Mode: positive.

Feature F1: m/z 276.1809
strong (>30%): 85.0283 [C4H5O2+] 145.0496 [C6H9O4+] 217.1072 [C10H17O5+ loss of C3H9N]
medium (5-30%): 97.0646 [C6H9O+] 103.0391 [C4H7O3+] 115.0752 [C6H11O2+] 195.7988 196.0609 199.0969 [C10H15O4+ loss of C3H11NO] 200.2044
Call: Composition C13H26NO5+; not identified further. Estimated probability 1.00. Retention time: 3.6 min.

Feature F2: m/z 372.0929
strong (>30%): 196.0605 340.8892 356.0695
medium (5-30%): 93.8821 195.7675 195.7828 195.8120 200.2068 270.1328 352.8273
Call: Unassigned. Retention time: 3.9 min.

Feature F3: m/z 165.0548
strong (>30%): 147.0441 [C9H7O2+ loss of H2O]
medium (5-30%): 54.8949 54.8977 54.9068 93.8667 107.0491 [C7H7O+ loss of C2H2O2] 119.0857 123.0439 [C7H7O2+ loss of C2H2O] 137.0963 147.0805
Call: Composition C9H9O3+; not identified further. Estimated probability 0.95. Retention time: 4.7 min.

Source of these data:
Organism or sample type: Homo sapiens
Instrument: LTQ Orbitrap
Run details: material: urine; method: positive ionization, DDA, LTQ Orbitrap; time: 360 min; treatment: bilberry (Vaccinium myrtillus) supplement
Title: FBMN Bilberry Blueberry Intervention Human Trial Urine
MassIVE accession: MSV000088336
